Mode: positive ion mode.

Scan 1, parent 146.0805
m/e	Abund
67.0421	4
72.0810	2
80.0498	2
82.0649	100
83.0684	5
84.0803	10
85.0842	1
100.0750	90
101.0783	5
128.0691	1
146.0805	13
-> Ion formula C6H12NO3+; adduct and structure open. Class: Carboxylic acids and derivatives. RT 0.3 min.
Fragment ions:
82.0649 C5H8N+
84.0803 C5H10N+
100.0750 C5H10NO+
146.0805 C6H12NO3+ (precursor)

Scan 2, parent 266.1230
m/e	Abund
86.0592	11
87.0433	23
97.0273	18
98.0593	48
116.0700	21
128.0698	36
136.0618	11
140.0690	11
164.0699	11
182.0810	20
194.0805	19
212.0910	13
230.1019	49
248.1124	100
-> Ion formula C10H20NO7+; adduct and structure open. RT 0.3 min.
Fragment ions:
86.0592 C4H8NO+
87.0433 C4H7O2+
97.0273 C5H5O2+
98.0593 C5H8NO+
116.0700 C5H10NO2+
128.0698 C6H10NO2+
140.0690 C7H10NO2+
164.0699 C9H10NO2+
182.0810 C9H12NO3+
194.0805 C10H12NO3+
212.0910 C10H14NO4+
230.1019 C10H16NO5+
248.1124 C10H18NO6+

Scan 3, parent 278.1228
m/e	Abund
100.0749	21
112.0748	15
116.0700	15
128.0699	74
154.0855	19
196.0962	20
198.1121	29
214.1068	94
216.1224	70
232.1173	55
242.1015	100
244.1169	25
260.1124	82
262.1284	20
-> Likely formula C11H19NO7 ([M+H]+, ion C11H20NO7+). Class: Carboxylic acids and derivatives. RT 0.3 min.
Fragment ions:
100.0749 C5H10NO+
112.0748 C6H10NO+
116.0700 C5H10NO2+
128.0699 C6H10NO2+
154.0855 C8H12NO2+
196.0962 C10H14NO3+
198.1121 C10H16NO3+
214.1068 C10H16NO4+
216.1224 C10H18NO4+
232.1173 C10H18NO5+
242.1015 C11H16NO5+
260.1124 C11H18NO6+
Structure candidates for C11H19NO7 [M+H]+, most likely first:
O=C(CN1CCCC1C(=O)O)C(O)C(O)C(O)CO, p=0.25
O=C(O)C1CCCN1CC1(O)OCC(O)C(O)C1O, p=0.12
N-(1-Deoxy-1-fructosyl)proline, O=C(O)C1CCCN1CC1(O)OC(CO)C(O)C1O, p=0.07
O=C(O)C1CCCN1C1C(O)OC(CO)C(O)C1O, p=0.05
other, p=0.51

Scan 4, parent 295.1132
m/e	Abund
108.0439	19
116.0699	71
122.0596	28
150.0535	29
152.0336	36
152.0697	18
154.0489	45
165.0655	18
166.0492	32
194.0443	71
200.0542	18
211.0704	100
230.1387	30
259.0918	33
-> Likely formula C10H18N2O8 ([M+H]+, ion C10H19N2O8+). RT 0.3 min.
Fragment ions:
108.0439 C6H6NO+
116.0699 C5H10NO2+
122.0596 C7H8NO+
150.0535 C8H8NO2+
152.0336 C7H6NO3+
152.0697 C8H10NO2+
154.0489 C7H8NO3+
165.0655 C8H9N2O2+
166.0492 C8H8NO3+
194.0443 C9H8NO4+
200.0542 C8H10NO5+
211.0704 C9H11N2O4+
259.0918 C10H15N2O6+
Structure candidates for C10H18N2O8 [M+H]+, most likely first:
NC(=O)CC(NC(C=O)C(O)C(O)C(O)CO)C(=O)O (in silico), p=0.15
Fructose-asparagine, NC(=O)CC(NCC(=O)C(O)C(O)C(O)CO)C(=O)O, p=0.12
NC(=O)CC(NCC1(O)OCC(O)C(O)C1O)C(=O)O, p=0.05
other, p=0.68

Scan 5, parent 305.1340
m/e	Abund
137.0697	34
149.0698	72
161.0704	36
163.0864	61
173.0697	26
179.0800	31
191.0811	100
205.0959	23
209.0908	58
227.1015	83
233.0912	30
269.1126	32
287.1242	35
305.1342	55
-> Level 3: C12H20N2O7 | [M+H]+ | Deoxyfructosazine or isomer | OCC(O)C(O)Cc1cnc(C(O)C(O)C(O)CO)cn1. Belongs to Diazines. RT 0.3 min.
Fragment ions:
137.0697 C7H9N2O+
149.0698 C8H9N2O+
161.0704 C9H9N2O+
163.0864 C9H11N2O+
173.0697 C10H9N2O+
179.0800 C9H11N2O2+
191.0811 C10H11N2O2+
209.0908 C10H13N2O3+
227.1015 C10H15N2O4+
233.0912 C12H13N2O3+
269.1126 C12H17N2O5+
305.1342 C12H21N2O7+ (precursor)

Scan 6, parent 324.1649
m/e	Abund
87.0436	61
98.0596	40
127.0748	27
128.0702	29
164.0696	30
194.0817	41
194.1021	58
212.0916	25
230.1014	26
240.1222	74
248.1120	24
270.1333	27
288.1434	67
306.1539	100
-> Likely formula C13H25NO8 ([M+H]+, ion C13H26NO8+). RT 0.3 min.
Fragment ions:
87.0436 C4H7O2+
98.0596 C5H8NO+
127.0748 C7H11O2+
128.0702 C6H10NO2+
164.0696 C9H10NO2+
194.1021 C7H16NO5+
230.1014 C10H16NO5+
240.1222 C12H18NO4+
248.1120 C10H18NO6+
270.1333 C13H20NO5+
288.1434 C13H22NO6+
306.1539 C13H24NO7+

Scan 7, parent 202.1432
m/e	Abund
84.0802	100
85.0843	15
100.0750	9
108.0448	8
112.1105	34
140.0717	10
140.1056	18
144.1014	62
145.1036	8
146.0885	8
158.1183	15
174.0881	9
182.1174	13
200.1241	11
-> Ion formula C10H20NO3+; adduct and structure open. RT 0.4 min.
Fragment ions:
84.0802 C5H10N+
100.0750 C5H10NO+
112.1105 C7H14N+
140.1056 C8H14NO+
144.1014 C7H14NO2+

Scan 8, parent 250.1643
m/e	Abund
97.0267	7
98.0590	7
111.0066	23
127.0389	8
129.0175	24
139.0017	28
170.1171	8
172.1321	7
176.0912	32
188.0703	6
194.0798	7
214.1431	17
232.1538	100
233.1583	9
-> Likely formula C11H23NO5 ([M+H]+, ion C11H24NO5+). RT 0.4 min.
Fragment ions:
98.0590 C5H8NO+
111.0066 C5H3O3+
127.0389 C6H7O3+
129.0175 C5H5O4+
170.1171 C9H16NO2+
172.1321 C9H18NO2+
176.0912 C7H14NO4+
214.1431 C11H20NO3+
232.1538 C11H22NO4+
Structure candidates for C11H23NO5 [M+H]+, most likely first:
3,4,5,6-tetrahydroxy-2-(pentylamino)hexanal, CCCCCNC(C=O)C(O)C(O)C(O)CO, p=0.09
1-butyl-2,6-bis(hydroxymethyl)piperidine-3,4,5-triol, CCCCN1C(CO)C(O)C(O)C(O)C1CO, p=0.03
other, p=0.88

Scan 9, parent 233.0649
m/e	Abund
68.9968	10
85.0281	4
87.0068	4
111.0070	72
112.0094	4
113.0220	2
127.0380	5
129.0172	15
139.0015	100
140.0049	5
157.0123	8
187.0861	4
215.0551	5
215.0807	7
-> Best ion formula, uncertain: C9H13O7+. Class: Carboxylic acids and derivatives. RT 0.5 min.
Fragment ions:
68.9968 C3HO2+
111.0070 C5H3O3+
127.0380 C6H7O3+
129.0172 C5H5O4+
157.0123 C6H5O5+
Structure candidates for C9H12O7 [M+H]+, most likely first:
2-hydroxy-2-(2-oxo-2-prop-2-enoxyethyl)butanedioic acid, C=CCOC(=O)CC(O)(CC(=O)O)C(=O)O, p=0.10
8-hydroxy-6,10-dioxo-1,5-dioxecane-8-carboxylic acid, O=C1CC(O)(C(=O)O)CC(=O)OCCCO1, p=0.05
other, p=0.85

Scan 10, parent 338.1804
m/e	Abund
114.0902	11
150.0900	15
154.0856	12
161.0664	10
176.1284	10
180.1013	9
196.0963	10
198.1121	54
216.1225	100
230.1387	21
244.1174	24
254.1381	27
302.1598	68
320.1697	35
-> Likely formula C14H27NO8 ([M+H]+, ion C14H28NO8+). Class: Carboxylic acids and derivatives. RT 0.6 min.
Fragment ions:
114.0902 C6H12NO+
150.0900 C9H12NO+
154.0856 C8H12NO2+
180.1013 C10H14NO2+
216.1225 C10H18NO4+
244.1174 C11H18NO5+
254.1381 C13H20NO4+
320.1697 C14H26NO7+

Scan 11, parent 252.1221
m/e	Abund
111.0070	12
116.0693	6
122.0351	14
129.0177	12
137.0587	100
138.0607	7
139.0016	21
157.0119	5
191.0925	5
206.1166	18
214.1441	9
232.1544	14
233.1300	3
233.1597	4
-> Likely formula C13H17NO4 ([M+H]+, ion C13H18NO4+). RT 0.6 min.
Fragment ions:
111.0070 C5H3O3+
116.0693 C5H10NO2+
122.0351 C7H6O2+•
129.0177 C5H5O4+
137.0587 C8H9O2+
206.1166 C12H16NO2+

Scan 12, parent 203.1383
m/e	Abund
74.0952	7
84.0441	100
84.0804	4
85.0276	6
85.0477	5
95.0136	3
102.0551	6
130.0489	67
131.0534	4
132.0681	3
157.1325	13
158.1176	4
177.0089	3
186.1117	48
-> Likely formula C9H18N2O3 ([M+H]+, ion C9H19N2O3+). Class: Carboxylic acids and derivatives. RT 0.6 min.
Fragment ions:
74.0952 C4H12N+
84.0441 C4H6NO+
85.0276 C4H5O2+
102.0551 C4H8NO2+
130.0489 C5H8NO3+
157.1325 C8H17N2O+
186.1117 C9H16NO3+

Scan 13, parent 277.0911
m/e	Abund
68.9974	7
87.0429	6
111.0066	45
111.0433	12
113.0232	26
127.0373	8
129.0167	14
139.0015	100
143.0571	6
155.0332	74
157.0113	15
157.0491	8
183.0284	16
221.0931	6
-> Likely formula C11H16O8 ([M+H]+, ion C11H17O8+). Class: Carboxylic acids and derivatives. RT 0.7 min.
Fragment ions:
68.9974 C3HO2+
87.0429 C4H7O2+
111.0066 C5H3O3+
111.0433 C6H7O2+
113.0232 C5H5O3+
127.0373 C6H7O3+
129.0167 C5H5O4+
155.0332 C7H7O4+
157.0491 C7H9O4+
183.0284 C8H7O5+

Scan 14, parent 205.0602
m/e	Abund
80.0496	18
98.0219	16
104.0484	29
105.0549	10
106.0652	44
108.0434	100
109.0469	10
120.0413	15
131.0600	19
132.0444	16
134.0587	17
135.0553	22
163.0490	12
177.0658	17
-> Ion formula C10H9N2O3+; adduct and structure open. RT 0.7 min.
Fragment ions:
80.0496 C5H6N+
104.0484 C7H6N+
106.0652 C7H8N+
108.0434 C6H6NO+
131.0600 C8H7N2+
132.0444 C8H6NO+
134.0587 C8H8NO+
135.0553 C7H7N2O+
163.0490 C8H7N2O2+
177.0658 C9H9N2O2+

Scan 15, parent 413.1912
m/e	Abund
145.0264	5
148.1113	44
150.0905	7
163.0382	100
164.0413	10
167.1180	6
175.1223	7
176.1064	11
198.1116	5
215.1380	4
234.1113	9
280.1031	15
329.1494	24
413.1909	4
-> Likely formula C19H28N2O8 ([M+H]+, ion C19H29N2O8+). Class: Cinnamic acids and derivatives. RT 0.7 min.
Fragment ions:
148.1113 C10H14N+
150.0905 C9H12NO+
163.0382 C9H7O3+
175.1223 C11H15N2+
176.1064 C11H14NO+
198.1116 C10H16NO3+
215.1380 C10H19N2O3+
234.1113 C13H16NO3+
280.1031 C13H16N2O5+•
413.1909 C19H29N2O8+ (precursor)
Structure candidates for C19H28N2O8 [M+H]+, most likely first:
O=C(C=Cc1ccc(O)c(O)c1)NCCCCNCC(=O)C(O)C(O)C(O)CO (in silico), p=0.18
other, p=0.82

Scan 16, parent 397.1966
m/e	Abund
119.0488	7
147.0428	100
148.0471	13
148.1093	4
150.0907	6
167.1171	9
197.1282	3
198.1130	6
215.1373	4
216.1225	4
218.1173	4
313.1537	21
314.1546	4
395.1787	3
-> Likely formula C19H28N2O7 ([M+H]+, ion C19H29N2O7+). Class: Cinnamic acids and derivatives. RT 0.8 min.
Fragment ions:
119.0488 C8H7O+
147.0428 C9H7O2+
150.0907 C9H12NO+
167.1171 C9H15N2O+
218.1173 C13H16NO2+
313.1537 C18H21N2O3+
Structure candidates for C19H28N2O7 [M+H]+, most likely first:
O=C(C=Cc1ccc(O)cc1)NCCCCNCC(=O)C(O)C(O)C(O)CO (in silico), p=0.22
other, p=0.78

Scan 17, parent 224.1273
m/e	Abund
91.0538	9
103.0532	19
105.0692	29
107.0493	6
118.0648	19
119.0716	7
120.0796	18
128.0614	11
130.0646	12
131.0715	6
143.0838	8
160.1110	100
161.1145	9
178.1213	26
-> Ion formula C12H18NO3+; adduct and structure open. Class: Carboxylic acids and derivatives. RT 0.8 min.
Fragment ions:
91.0538 C7H7+
103.0532 C8H7+
105.0692 C8H9+
107.0493 C7H7O+
118.0648 C8H8N+
120.0796 C8H10N+
128.0614 C10H8+•
130.0646 C9H8N+
160.1110 C11H14N+
178.1213 C11H16NO+

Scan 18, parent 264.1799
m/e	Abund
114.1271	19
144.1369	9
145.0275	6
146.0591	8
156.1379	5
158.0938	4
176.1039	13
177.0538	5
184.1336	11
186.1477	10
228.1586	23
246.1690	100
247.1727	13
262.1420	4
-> Likely formula C12H25NO5 ([M+H]+, ion C12H26NO5+). Class: Organooxygen compounds. RT 1.0 min.
Fragment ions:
114.1271 C7H16N+
144.1369 C8H18NO+
156.1379 C9H18NO+
186.1477 C10H20NO2+
228.1586 C12H22NO3+
246.1690 C12H24NO4+
Structure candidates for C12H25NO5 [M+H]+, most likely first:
CCCCCCNC(C=O)C(O)C(O)C(O)CO, p=0.21
1-hexyl-6-(hydroxymethyl)piperidine-2,3,4,5-tetrol, CCCCCCN1C(O)C(O)C(O)C(O)C1CO, p=0.04
other, p=0.75

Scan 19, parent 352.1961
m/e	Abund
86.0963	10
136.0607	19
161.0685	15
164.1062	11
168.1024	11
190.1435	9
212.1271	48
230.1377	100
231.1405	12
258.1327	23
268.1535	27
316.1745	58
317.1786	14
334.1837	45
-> Likely formula C15H29NO8 ([M+H]+, ion C15H30NO8+). Class: Carboxylic acids and derivatives. RT 1.2 min.
Fragment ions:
86.0963 C5H12N+
136.0607 C4H10NO4+
164.1062 C10H14NO+
190.1435 C9H20NO3+
230.1377 C11H20NO4+
258.1327 C12H20NO5+
268.1535 C14H22NO4+
316.1745 C15H26NO6+
334.1837 C15H28NO7+

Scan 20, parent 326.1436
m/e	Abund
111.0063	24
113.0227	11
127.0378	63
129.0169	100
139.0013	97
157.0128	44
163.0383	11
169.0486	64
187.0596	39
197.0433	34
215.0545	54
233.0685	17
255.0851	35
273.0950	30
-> Likely formula C12H20O9 ([M+NH4]+, ion C12H24NO9+). Class: Carboxylic acids and derivatives. RT 1.3 min.
Fragment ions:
111.0063 C5H3O3+
113.0227 C5H5O3+
127.0378 C6H7O3+
129.0169 C5H5O4+
157.0128 C6H5O5+
163.0383 C9H7O3+
169.0486 C8H9O4+
197.0433 C9H9O5+
215.0545 C9H11O6+
255.0851 C12H15O6+
273.0950 C12H17O7+

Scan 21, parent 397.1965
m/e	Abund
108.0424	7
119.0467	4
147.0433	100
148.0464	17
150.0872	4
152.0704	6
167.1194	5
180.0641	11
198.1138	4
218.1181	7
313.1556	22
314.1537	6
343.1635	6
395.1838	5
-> Likely formula C19H28N2O7 ([M+H]+, ion C19H29N2O7+). Class: Cinnamic acids and derivatives. RT 1.3 min.
Fragment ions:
147.0433 C9H7O2+
152.0704 C8H10NO2+
180.0641 C9H10NO3+
343.1635 C19H23N2O4+
Structure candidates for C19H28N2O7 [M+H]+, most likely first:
O=C(C=Cc1ccc(O)cc1)NCCCCNCC(=O)C(O)C(O)C(O)CO (in silico), p=0.22
other, p=0.78

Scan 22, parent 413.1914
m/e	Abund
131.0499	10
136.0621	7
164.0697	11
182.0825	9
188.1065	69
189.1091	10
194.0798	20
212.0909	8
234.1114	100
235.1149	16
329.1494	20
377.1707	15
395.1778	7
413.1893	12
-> Likely formula C19H28N2O8 ([M+H]+, ion C19H29N2O8+). Class: Carboxylic acids and derivatives. RT 1.4 min.
Fragment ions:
164.0697 C9H10NO2+
188.1065 C12H14NO+
194.0798 C10H12NO3+
212.0909 C10H14NO4+
234.1114 C13H16NO3+
395.1778 C19H27N2O7+
413.1893 C19H29N2O8+ (precursor)

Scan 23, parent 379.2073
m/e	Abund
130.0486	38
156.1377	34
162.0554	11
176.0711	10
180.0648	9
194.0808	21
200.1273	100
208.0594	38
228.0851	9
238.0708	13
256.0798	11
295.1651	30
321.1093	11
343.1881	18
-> Likely formula C16H30N2O8 ([M+H]+, ion C16H31N2O8+). Class: Carboxylic acids and derivatives. RT 1.6 min.
Fragment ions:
130.0486 C5H8NO3+
156.1377 C9H18NO+
180.0648 C9H10NO3+
194.0808 C10H12NO3+
200.1273 C10H18NO3+
208.0594 C10H10NO4+

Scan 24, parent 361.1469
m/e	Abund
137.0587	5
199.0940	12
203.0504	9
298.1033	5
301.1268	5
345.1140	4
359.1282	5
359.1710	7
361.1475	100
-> No annotation. RT 1.6 min.

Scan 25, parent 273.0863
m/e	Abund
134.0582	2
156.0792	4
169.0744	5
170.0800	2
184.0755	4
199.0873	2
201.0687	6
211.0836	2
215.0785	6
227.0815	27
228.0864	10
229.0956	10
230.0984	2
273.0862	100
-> No confident match or formula. RT 1.7 min.

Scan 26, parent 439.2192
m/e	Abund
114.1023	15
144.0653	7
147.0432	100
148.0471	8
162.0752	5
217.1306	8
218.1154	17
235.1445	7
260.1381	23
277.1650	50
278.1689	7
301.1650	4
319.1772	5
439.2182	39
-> Likely formula C20H30N4O7 ([M+H]+, ion C20H31N4O7+). Class: Cinnamic acids and derivatives. RT 1.7 min.
Fragment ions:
114.1023 C5H12N3+
144.0653 C6H10NO3+
147.0432 C9H7O2+
162.0752 C6H12NO4+
218.1154 C11H14N4O+•
260.1381 C14H18N3O2+
277.1650 C14H21N4O2+
301.1650 C16H21N4O2+
439.2182 C20H31N4O7+ (precursor)
Structure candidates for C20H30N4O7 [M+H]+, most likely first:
N=C(NCCCCNC(=O)C=Cc1ccc(O)cc1)NC1OC(CO)C(O)C(O)C1O (in silico), p=0.15
other, p=0.85

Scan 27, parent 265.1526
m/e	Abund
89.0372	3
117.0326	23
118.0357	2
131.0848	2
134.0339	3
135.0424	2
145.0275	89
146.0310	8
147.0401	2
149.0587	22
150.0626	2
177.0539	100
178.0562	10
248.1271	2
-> Unknown. RT 1.9 min.

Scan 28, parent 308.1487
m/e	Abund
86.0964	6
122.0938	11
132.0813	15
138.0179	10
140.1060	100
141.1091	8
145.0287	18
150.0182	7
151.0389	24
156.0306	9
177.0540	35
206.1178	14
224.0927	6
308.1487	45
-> Likely formula C16H21NO5 ([M+H]+, ion C16H22NO5+). Class: Benzene and substituted derivatives. RT 2.1 min.
Fragment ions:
86.0964 C5H12N+
138.0179 C6H4NO3+
140.1060 C8H14NO+
150.0182 C7H4NO3+
151.0389 C8H7O3+
177.0540 C10H9O3+
308.1487 C16H22NO5+ (precursor)

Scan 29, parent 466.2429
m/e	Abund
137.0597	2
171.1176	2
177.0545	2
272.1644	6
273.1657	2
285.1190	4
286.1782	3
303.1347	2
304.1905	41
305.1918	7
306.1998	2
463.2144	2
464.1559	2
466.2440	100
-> Unassigned. RT 2.1 min.

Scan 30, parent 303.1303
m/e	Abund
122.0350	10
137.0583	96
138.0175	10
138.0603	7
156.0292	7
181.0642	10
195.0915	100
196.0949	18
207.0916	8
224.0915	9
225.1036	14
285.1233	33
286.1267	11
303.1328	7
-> No annotation. RT 2.2 min.

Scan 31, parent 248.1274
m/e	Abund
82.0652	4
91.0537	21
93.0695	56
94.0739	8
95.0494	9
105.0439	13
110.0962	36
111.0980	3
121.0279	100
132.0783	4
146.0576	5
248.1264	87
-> Likely formula C14H17NO3 ([M+H]+, ion C14H18NO3+). Class: Benzene and substituted derivatives. RT 2.2 min.
Fragment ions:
91.0537 C7H7+
93.0695 C7H9+
95.0494 C6H7O+
110.0962 C7H12N+
121.0279 C7H5O2+
248.1264 C14H18NO3+ (precursor)
Structure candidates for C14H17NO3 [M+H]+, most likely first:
[(1S,5R)-8-azabicyclo[3.2.1]octan-3-yl] 4-hydroxybenzoate, O=C(OC1CC2CCC(C1)N2)c1ccc(O)cc1 (in silico), p=0.10
O=C(OC1CC2CCC(C1)N2)c1cccc(O)c1 (in silico), p=0.06
O=C(OC1CC2CCC(C1)N2)c1ccccc1O (in silico), p=0.03
other, p=0.81

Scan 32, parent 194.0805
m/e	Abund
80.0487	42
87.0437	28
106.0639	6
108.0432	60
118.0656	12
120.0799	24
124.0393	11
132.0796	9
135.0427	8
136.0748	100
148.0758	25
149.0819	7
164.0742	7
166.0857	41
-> Ion formula C10H12NO3+; adduct and structure open. RT 2.4 min.
Fragment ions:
80.0487 C5H6N+
87.0437 C4H7O2+
106.0639 C7H8N+
108.0432 C6H6NO+
120.0799 C8H10N+
124.0393 C6H6NO2+
132.0796 C9H10N+
135.0427 C8H7O2+
136.0748 C8H10NO+
148.0758 C9H10NO+
166.0857 C9H12NO2+

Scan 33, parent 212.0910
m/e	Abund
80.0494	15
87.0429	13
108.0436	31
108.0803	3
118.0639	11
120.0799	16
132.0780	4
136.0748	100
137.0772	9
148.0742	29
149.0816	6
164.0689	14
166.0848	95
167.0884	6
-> Likely formula C10H13NO4 ([M+H]+, ion C10H14NO4+). RT 2.4 min.
Fragment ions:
80.0494 C5H6N+
87.0429 C4H7O2+
108.0436 C6H6NO+
118.0639 C8H8N+
120.0799 C8H10N+
136.0748 C8H10NO+
148.0742 C9H10NO+
164.0689 C9H10NO2+
166.0848 C9H12NO2+
Structure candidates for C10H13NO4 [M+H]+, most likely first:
4-[2-formyl-5-(hydroxymethyl)pyrrol-1-yl]butanoic acid, O=Cc1ccc(CO)n1CCCC(=O)O, p=0.33
2-[2-formyl-5-(hydroxymethyl)pyrrol-1-yl]butanoic acid, CCC(C(=O)O)n1c(C=O)ccc1CO, p=0.04
other, p=0.63

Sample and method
Source given for the study: food metagenome
Instrument: maXis
Run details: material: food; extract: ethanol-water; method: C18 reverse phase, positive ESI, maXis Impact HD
Study: GFOP - Food - Plate1-26;28
Tags: Food, Global FoodOmics, GFOP, Beverage
MassIVE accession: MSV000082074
